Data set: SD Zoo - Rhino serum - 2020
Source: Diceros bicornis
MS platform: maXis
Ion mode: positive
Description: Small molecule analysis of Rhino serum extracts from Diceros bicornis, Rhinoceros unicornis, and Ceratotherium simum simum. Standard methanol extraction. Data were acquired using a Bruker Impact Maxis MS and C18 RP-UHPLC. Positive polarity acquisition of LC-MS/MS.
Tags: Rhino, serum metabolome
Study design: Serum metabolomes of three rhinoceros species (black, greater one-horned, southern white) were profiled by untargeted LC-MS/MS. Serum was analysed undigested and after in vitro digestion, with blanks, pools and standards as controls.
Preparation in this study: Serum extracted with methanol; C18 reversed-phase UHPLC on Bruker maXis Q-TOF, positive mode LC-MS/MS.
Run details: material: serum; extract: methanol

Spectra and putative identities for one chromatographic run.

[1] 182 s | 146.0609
peak_list = [(128.050, 100, "C9H6N+ (H2O lost)"), (146.061, 35, "C9H8NO+ (precursor)"), (129.051, 12), (91.056, 3), (77.040, 3), (101.039, 2), (130.044, 2), (119.049, 2)]
ID: Ion formula C9H8NO+; adduct and structure open. Class: Isoquinolines and derivatives.

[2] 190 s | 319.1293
peak_list = [(229.099, 100, "C13H13N2O2+ (C3H6O3 lost)"), (243.114, 81, "C14H15N2O2+ (C2H4O3 lost)"), (273.125, 59, "C15H17N2O3+ (CH2O2 lost)"), (255.112, 47, "C12H17NO5+•"), (271.109, 44, "C15H15N2O3+ (CH4O2 lost)"), (215.119, 24, "C13H15N2O+"), (201.100, 19), (184.076, 19, "C12H10NO+"), (230.100, 18), (301.119, 17, "C16H17N2O4+ (H2O lost)"), (227.116, 16), (241.099, 15, "C14H13N2O2+ (C2H6O3 lost)"), (216.122, 12), (272.115, 12), (274.128, 11), (244.118, 11), (136.075, 10), (242.110, 10), (317.153, 10), (240.090, 10), (212.098, 9), (256.112, 9)]
ID: Ion formula C16H19N2O5+; adduct and structure open.

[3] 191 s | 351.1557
peak_list = [(273.124, 100, "C12H19NO6+•"), (271.108, 80, "C15H15N2O3+ (C2H8O3 lost)"), (229.098, 73, "C13H13N2O2+"), (255.114, 62, "C15H15N2O2+ (C2H8O4 lost)"), (243.113, 59), (301.120, 45, "C16H17N2O4+ (CH6O2 lost)"), (319.129, 32), (283.109, 21, "C16H15N2O3+ (CH8O3 lost)"), (240.093, 16), (244.118, 16), (241.098, 15, "C14H13N2O2+"), (274.128, 15), (227.120, 14, "C14H15N2O+"), (215.115, 13), (201.099, 13), (272.112, 12), (136.060, 12), (349.206, 9), (349.173, 8), (184.078, 8, "C12H10NO+"), (212.101, 8), (258.142, 7)]
ID: C17H23N2O6+; most likely C17H22N2O6 as [M+H]+. No structure assigned.

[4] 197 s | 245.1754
peak_list = [(107.086, 100, "C8H11+"), (121.102, 85, "C9H13+"), (163.148, 82, "C12H19+ (CH6O4 lost)"), (161.133, 54, "C12H17+ (CH8O4 lost)"), (119.086, 46, "C9H11+"), (93.071, 43, "C7H9+"), (109.102, 22, "C8H13+"), (95.086, 21, "C7H11+"), (105.071, 19, "C8H9+"), (154.075, 16), (81.071, 15, "C6H9+"), (133.102, 14, "C10H13+"), (79.055, 13, "C6H7+"), (135.118, 13, "C10H15+"), (139.076, 13), (120.084, 12), (153.092, 12), (164.153, 11), (91.055, 10, "C7H7+"), (122.107, 10), (162.137, 8), (108.090, 8)]
ID: C13H25O4+; most likely C13H24O4 as [M+H]+. No structure assigned. Class: Prenol lipids.

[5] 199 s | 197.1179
peak_list = [(133.101, 100, "C10H13+ (CH2O2 + H2O lost)"), (105.071, 75, "C8H9+ (C3H8O3 lost)"), (107.086, 49, "C8H11+ (C3H6O3 lost)"), (91.055, 39, "C7H7+"), (179.109, 30, "C11H15O2+ (H2O lost)"), (161.098, 23, "C11H13O+ (2 H2O lost)"), (151.113, 17, "C10H15O+ (CH2O2 lost)"), (79.056, 15), (109.066, 14, "C7H9O+ (C4H8O2 lost)"), (135.117, 12), (93.070, 12, "C7H9+"), (149.061, 10), (134.106, 9), (180.110, 8), (117.069, 7), (119.084, 7), (94.076, 7), (107.050, 7, "C7H7O+ (C4H10O2 lost)"), (67.056, 7), (106.075, 5), (178.054, 5), (156.974, 5)]
ID: Formula C11H16O3, ion [M+H]+. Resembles Loliolide (CC1(C)CC(O)CC2(C)OC(=O)C=C12) but not peak for peak; possibly an isomer. (Organoheterocyclic compounds / Benzofurans)

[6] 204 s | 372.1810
peak_list = [(177.055, 100, "C10H9O3+"), (133.065, 35, "C9H9O+"), (297.114, 23, "C18H17O4+ (C3H9NO lost)"), (315.123, 15), (178.060, 12), (372.179, 9, "C21H26NO5+ (precursor)"), (298.115, 7), (70.067, 7), (149.061, 7, "C9H9O2+"), (287.113, 7), (95.051, 6), (244.097, 5, "C14H14NO3+"), (105.073, 5), (137.060, 4, "C8H9O2+"), (286.103, 4), (134.068, 4), (156.080, 4), (243.090, 4), (191.080, 4), (138.094, 4), (107.085, 4), (174.113, 4)]
ID: Ion formula C21H26NO5+; adduct and structure open.

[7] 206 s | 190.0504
peak_list = [(144.045, 100, "C9H6NO+ (CH2O2 lost)"), (116.050, 86, "C8H6N+ (C2H2O3 lost)"), (162.056, 70, "C9H8NO2+ (CO lost)"), (145.049, 8), (89.039, 8, "C7H5+"), (163.058, 6), (117.053, 5), (123.048, 3), (103.056, 3), (126.036, 3), (131.047, 2), (134.063, 2)]
ID: [M+H]+, C10H7NO3, O=C(O)c1cc(=O)c2ccccc2[nH]1, Kynurenic acid [level 2]. Class: Organoheterocyclic compounds > Quinolines and derivatives.

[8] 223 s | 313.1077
peak_list = [(267.102, 100, "C17H15O3+ (CH2O2 lost)"), (249.092, 61, "C17H13O2+ (CH2O2 + H2O lost)"), (225.091, 55, "C15H13O2+ (C3H4O3 lost)"), (221.097, 41, "C16H13O+ (C2H4O4 lost)"), (295.097, 27, "C18H15O4+ (H2O lost)"), (277.086, 21, "C18H13O3+ (2 H2O lost)"), (207.081, 19, "C15H11O+"), (268.105, 15), (173.060, 14, "C11H9O2+"), (210.068, 13, "C14H10O2+•"), (253.087, 12, "C16H13O3+ (C2H4O2 lost)"), (250.095, 11), (179.086, 11, "C14H11+"), (107.050, 10, "C7H7O+"), (197.097, 9, "C14H13O+"), (226.095, 9), (145.066, 8, "C10H9O+"), (222.100, 7), (239.108, 7, "C16H15O2+ (C2H2O3 lost)"), (211.075, 5), (271.097, 5, "C16H15O4+ (C2H2O lost)"), (278.089, 4)]
ID: C18H17O5+; most likely C18H16O5 as [M+H]+. No structure assigned.

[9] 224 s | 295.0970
peak_list = [(267.102, 100, "C17H15O3+ (CO lost)"), (249.092, 66, "C17H13O2+ (CH2O2 lost)"), (225.092, 51, "C15H13O2+ (C3H2O2 lost)"), (221.097, 39, "C16H13O+ (C2H2O3 lost)"), (295.097, 31, "C18H15O4+ (precursor)"), (277.087, 22, "C18H13O3+ (H2O lost)"), (173.060, 18, "C11H9O2+"), (207.081, 18, "C15H11O+ (C3H4O3 lost)"), (268.106, 16), (210.069, 13, "C14H10O2+•"), (250.095, 11), (179.087, 10, "C14H11+"), (107.050, 9, "C7H7O+"), (197.097, 8, "C14H13O+ (C4H2O3 lost)"), (226.096, 7), (222.101, 7), (239.107, 7), (145.066, 6, "C10H9O+"), (253.087, 6, "C16H13O3+ (C2H2O lost)"), (211.075, 5), (203.087, 4, "C16H11+ (C2H4O4 lost)"), (193.102, 4, "C15H13+")]
ID: Ion formula C18H15O4+; adduct and structure open. Possibly an in-source product of 8.

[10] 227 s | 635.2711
peak_list = [(305.150, 100, "C16H21N2O4+"), (287.140, 35, "C16H19N2O3+"), (140.071, 28, "C7H10NO2+"), (148.076, 25, "C9H10NO+"), (450.203, 21, "C22H30N2O8+•"), (451.211, 19, "C22H31N2O8+"), (306.153, 19), (303.134, 14, "C13H21NO7+•"), (591.281, 14), (321.145, 13, "C16H21N2O5+"), (476.181, 6), (452.215, 6), (288.143, 6), (408.194, 6, "C23H26N3O4+"), (477.192, 5), (617.262, 5, "C33H37N4O8+ (H2O lost)"), (592.281, 5), (122.060, 4), (474.164, 4), (261.124, 3), (478.191, 3), (409.199, 3)]
ID: C33H39N4O9+; most likely C33H38N4O9 as [M+H]+. No structure assigned. Class: Tetrapyrroles and derivatives.

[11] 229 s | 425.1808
peak_list = [(215.107, 100, "C14H15O2+"), (199.112, 96, "C14H15O+"), (227.107, 89, "C15H15O2+"), (245.119, 80, "C15H17O3+"), (135.081, 71, "C9H11O+"), (127.040, 32, "C6H7O3+"), (187.110, 32), (203.107, 31, "C13H15O2+"), (233.119, 24, "C14H17O3+"), (171.081, 23, "C12H11O+"), (173.096, 22), (171.118, 22, "C13H15+"), (183.118, 22, "C14H15+"), (168.096, 21), (200.116, 20), (209.096, 20), (149.098, 20, "C10H13O+"), (185.097, 19, "C13H13O+"), (228.111, 18), (151.079, 18), (157.101, 18), (159.081, 17, "C11H11O+")]
ID: C21H29O9+; most likely C21H28O9 as [M+H]+. No structure assigned. Class: Prenol lipids.
Candidates for C21H28O9 [M+H]+, with the chance of each: CC(C=CC1(O)C(C)=CC(=O)CC1(C)COC(=O)CC(C)(O)CC(=O)O)=CC(=O)O: 43%; CC(C=CC1(O)C(C)=CC(=O)CC1(C)CO)=CC(=O)OC(C)(CC(=O)O)CC(=O)O: 10%; not listed: 47%

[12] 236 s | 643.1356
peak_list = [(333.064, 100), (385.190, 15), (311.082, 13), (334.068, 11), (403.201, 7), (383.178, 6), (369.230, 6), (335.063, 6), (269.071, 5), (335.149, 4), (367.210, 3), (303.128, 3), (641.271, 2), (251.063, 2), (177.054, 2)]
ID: Ion formula C24H28N8NaO8S2+; adduct and structure open. Class: Benzene and substituted derivatives.

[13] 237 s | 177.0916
peak_list = [(107.050, 100, "C7H7O+ (C4H6O lost)"), (133.066, 50, "C9H9O+ (C2H4O lost)"), (105.070, 39, "C8H9+ (C3H4O2 lost)"), (115.055, 12, "C9H7+ (C2H6O2 lost)"), (144.056, 9), (103.056, 9), (131.048, 7), (134.069, 7), (91.057, 7), (77.040, 7, "C6H5+"), (108.055, 5), (119.085, 5), (79.054, 5, "C6H7+ (C5H6O2 lost)"), (177.091, 5, "C11H13O2+ (precursor)"), (116.063, 4), (95.050, 4), (141.069, 4), (139.005, 3), (106.073, 3)]
ID: Ion formula C11H13O2+; adduct and structure open.

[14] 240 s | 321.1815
peak_list = [(150.092, 100, "C9H12NO+"), (108.081, 89, "C7H10N+"), (168.103, 74, "C9H14NO2+"), (136.077, 64, "C8H10NO+"), (178.087, 37, "C10H12NO2+"), (126.092, 31, "C7H12NO+"), (196.097, 20, "C10H14NO3+"), (83.087, 16), (275.178, 10, "C16H23N2O2+ (CH2O2 lost)"), (233.164, 10), (169.105, 8), (134.098, 7, "C9H12N+"), (137.079, 6), (151.096, 6), (109.084, 5), (197.101, 4), (179.089, 4), (303.168, 4), (261.160, 4), (285.155, 3), (122.098, 3), (119.087, 3)]
ID: C17H25N2O4+; most likely C17H24N2O4 as [M+H]+. No structure assigned.

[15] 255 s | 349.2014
peak_list = [(257.190, 100, "C18H25O+ (C2H4O4 lost)"), (285.186, 95, "C19H25O2+ (CH2O2 + H2O lost)"), (303.198, 79, "C19H27O3+ (CH2O2 lost)"), (239.179, 59), (121.101, 30, "C9H13+"), (211.149, 22, "C16H19+"), (258.194, 20), (229.196, 18, "C17H25+"), (149.097, 17, "C10H13O+"), (286.190, 15), (107.086, 15, "C8H11+"), (147.117, 15, "C11H15+"), (133.102, 14, "C10H13+"), (304.200, 13), (157.102, 12, "C12H13+"), (145.103, 12, "C11H13+"), (183.117, 12, "C14H15+"), (247.134, 11, "C15H19O3+"), (109.103, 11), (93.071, 11, "C7H9+"), (155.086, 11, "C12H11+"), (143.086, 10, "C11H11+")]
ID: C20H29O5+; most likely C20H28O5 as [M+H]+. No structure assigned.
Candidates for C20H28O5 [M+H]+, with the chance of each: Gibberellin A53, C=C1CC23CC1(O)CCC2C1(C)CCCC(C)(C(=O)O)C1C3C(=O)O: 15%; C=C1CC23CC1CCC2C1(CO)CCCC(C)(C(=O)O)C1C3C(=O)O: 13%; Gibberellin A14, C=C1CC23CC1CCC2C1(C)CCC(O)C(C)(C(=O)O)C1C3C(=O)O: 8%; C=C1CC23CC1CCC2C1(C)CCCC(C)(C(=O)O)C1(O)C3C(=O)O: 4%; not listed: 60%

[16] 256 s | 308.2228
peak_list = [(308.223, 100, "C18H30NO3+ (precursor)"), (290.212, 80, "C18H28NO2+ (H2O lost)"), (262.219, 15, "C17H28NO+ (CH2O2 lost)"), (291.215, 13), (179.131, 10, "C11H17NO+•"), (136.077, 8, "C8H10NO+"), (122.061, 6, "C7H8NO+"), (192.137, 5), (123.069, 4), (93.073, 4), (119.086, 4, "C9H11+"), (105.070, 4, "C8H9+"), (191.035, 3), (81.072, 3), (263.221, 2), (133.101, 2), (180.136, 2), (117.072, 2), (206.155, 2), (263.083, 2), (292.217, 2), (178.123, 2)]
ID: C18H30NO3+; most likely C18H29NO3 as [M+H]+. No structure assigned.

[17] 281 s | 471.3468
peak_list = [(189.165, 100, "C14H21+"), (158.118, 77), (203.180, 34, "C15H23+"), (187.149, 34, "C14H19+"), (133.102, 28, "C10H13+"), (119.087, 27, "C9H11+"), (147.117, 25, "C11H15+"), (201.164, 25), (161.134, 24, "C12H17+"), (159.120, 24), (109.103, 23, "C8H13+"), (191.181, 16, "C14H23+"), (199.149, 16, "C15H19+"), (175.148, 16), (145.104, 16), (163.149, 15, "C12H19+"), (107.085, 15), (190.168, 15), (95.087, 14, "C7H11+"), (121.101, 14, "C9H13+"), (135.116, 13), (204.184, 13)]
ID: C30H47O4+; most likely C30H46O4 as [M+H]+. No structure assigned. Class: Prenol lipids.

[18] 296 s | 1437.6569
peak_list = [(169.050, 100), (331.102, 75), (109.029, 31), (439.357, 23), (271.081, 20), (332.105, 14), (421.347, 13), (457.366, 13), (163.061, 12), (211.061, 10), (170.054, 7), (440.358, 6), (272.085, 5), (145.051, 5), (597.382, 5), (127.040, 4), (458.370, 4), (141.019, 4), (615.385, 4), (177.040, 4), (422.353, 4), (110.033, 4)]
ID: Level 3: C67H104O33 | [M+H]+ | soyasaponin Ab or isomer | CC(=O)OCC1OC(OC2C(O)COC(OC3C(O)C(C)(C)CC4C5=CCC6C7(C)CCC(OC8OC(C(=O)O)C(O)C(O)C8OC8OC(CO)C(O)C(O)C8OC8OC(CO)C(O)C(O)C8O)C(C)(CO)C7CCC6(C)C5(C)CCC43C)C2O)C(OC(C)=O)C(OC(C)=O)C1OC(C)=O. (Prenol lipids)

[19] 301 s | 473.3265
peak_list = [(473.326, 100, "C29H45O5+ (precursor)"), (187.149, 70, "C14H19+"), (233.155, 56, "C15H21O2+"), (455.317, 51, "C29H43O4+ (H2O lost)"), (175.149, 41, "C13H19+"), (177.165, 40, "C13H21+"), (119.086, 30, "C9H11+"), (189.163, 28), (203.143, 27, "C14H19O+"), (409.309, 26), (145.103, 25, "C11H13+"), (173.135, 23), (456.319, 23), (121.102, 22, "C9H13+"), (161.133, 22, "C12H17+"), (205.157, 20), (107.086, 19, "C8H11+"), (133.102, 18, "C10H13+"), (437.306, 18, "C29H41O3+ (2 H2O lost)"), (159.118, 18, "C12H15+"), (135.117, 16, "C10H15+"), (188.154, 16)]
ID: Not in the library, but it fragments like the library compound (C=C(C)C1CCC2(C(=O)O)CCC3(C)C(CCC4C5(C)CCC(=O)C(C)(C)C5C(O)CC43C)C12) offset by +1.9793 = +O -CH2. So [M+H]+ of C29H44O5. Treat the relationship as a lead only.

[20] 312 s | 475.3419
peak_list = [(177.164, 100, "C13H21+"), (173.134, 67, "C13H17+"), (187.149, 54, "C14H19+"), (199.149, 46, "C15H19+"), (175.148, 46), (189.166, 42, "C14H21+"), (145.102, 38, "C11H13+"), (185.134, 37, "C14H17+"), (159.118, 37, "C12H15+"), (233.155, 36, "C15H21O2+"), (473.325, 36), (119.086, 34, "C9H11+"), (147.118, 32, "C11H15+"), (161.133, 32, "C12H17+"), (133.102, 30, "C10H13+"), (393.315, 27), (201.165, 27, "C15H21+"), (107.086, 26, "C8H11+"), (135.118, 25, "C10H15+"), (149.133, 24, "C11H17+"), (171.118, 22, "C13H15+"), (121.103, 21, "C9H13+")]
ID: C29H47O5+; most likely C29H46O5 as [M+H]+. No structure assigned.

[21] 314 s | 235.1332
peak_list = [(107.050, 100, "C7H7O+"), (147.081, 33, "C10H11O+ (C4H8O2 lost)"), (133.064, 24), (135.082, 14, "C9H11O+"), (161.098, 11, "C11H13O+ (C3H6O2 lost)"), (105.070, 10, "C8H9+"), (119.087, 9, "C9H11+"), (91.056, 8, "C7H7+"), (121.030, 8, "C7H5O2+"), (149.025, 5, "C8H5O3+ (C6H14 lost)"), (148.084, 4), (119.050, 4, "C8H7O+"), (108.054, 4), (132.057, 4), (145.069, 4), (131.051, 4), (163.082, 4), (98.987, 4), (177.094, 4)]
ID: Ion formula C14H19O3+; adduct and structure open.

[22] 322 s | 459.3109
peak_list = [(227.144, 100, "C16H19O+"), (273.150, 90, "C17H21O3+"), (285.149, 75), (441.302, 66, "C28H41O4+ (H2O lost)"), (233.117, 45), (239.142, 41), (423.291, 35, "C28H39O3+ (2 H2O lost)"), (175.148, 33), (109.102, 32, "C8H13+"), (121.103, 31), (135.117, 27, "C10H15+"), (213.129, 26, "C15H17O+"), (169.102, 25, "C13H13+"), (159.118, 24, "C12H15+"), (161.132, 23), (133.103, 23), (145.102, 23, "C11H13+"), (201.128, 23, "C14H17O+"), (442.307, 22), (119.086, 22, "C9H11+"), (95.087, 22), (171.118, 21, "C13H15+")]
ID: Ion formula C28H43O5+; adduct and structure open.

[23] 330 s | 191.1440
peak_list = [(107.050, 100, "C7H7O+ (C6H12 lost)"), (121.065, 37, "C8H9O+ (C5H10 lost)"), (103.055, 13, "C8H7+ (C5H12O lost)"), (149.095, 7), (108.054, 7), (135.046, 6), (135.083, 6), (91.054, 5, "C7H7+"), (93.070, 5, "C7H9+ (C6H10O lost)"), (95.051, 3)]
ID: Ion formula C13H19O+; adduct and structure open.

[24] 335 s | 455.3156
peak_list = [(173.133, 100, "C13H17+"), (189.164, 88, "C14H21+"), (161.134, 83, "C12H17+"), (177.165, 67, "C13H21+"), (187.149, 64, "C14H19+"), (159.118, 60, "C12H15+"), (175.150, 55, "C13H19+"), (203.180, 55, "C15H23+"), (119.086, 55, "C9H11+"), (147.117, 46, "C11H15+"), (95.086, 45, "C7H11+"), (121.102, 43, "C9H13+"), (105.070, 43, "C8H9+"), (133.103, 40, "C10H13+"), (135.118, 40, "C10H15+"), (107.087, 40, "C8H11+"), (149.133, 35, "C11H17+"), (219.139, 35, "C14H19O2+"), (191.179, 33), (145.102, 32, "C11H13+"), (109.103, 29, "C8H13+"), (201.167, 29)]
ID: Ion formula C29H43O4+; adduct and structure open.

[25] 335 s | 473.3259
peak_list = [(177.165, 100, "C13H21+"), (161.134, 44, "C12H17+"), (173.134, 42, "C13H17+"), (189.164, 40, "C14H21+"), (187.151, 39), (109.102, 38, "C8H13+"), (149.133, 33, "C11H17+"), (119.086, 31, "C9H11+"), (233.155, 31, "C15H21O2+"), (95.086, 30, "C7H11+"), (121.103, 30, "C9H13+"), (203.179, 27), (147.117, 27), (107.086, 26, "C8H11+"), (457.331, 25), (201.166, 25, "C15H21+"), (145.102, 24, "C11H13+"), (159.117, 23, "C12H15+"), (175.150, 22, "C13H19+"), (473.326, 22, "C29H45O5+ (precursor)"), (213.165, 22, "C16H21+"), (171.119, 20)]
ID: Ion formula C29H45O5+; adduct and structure open.
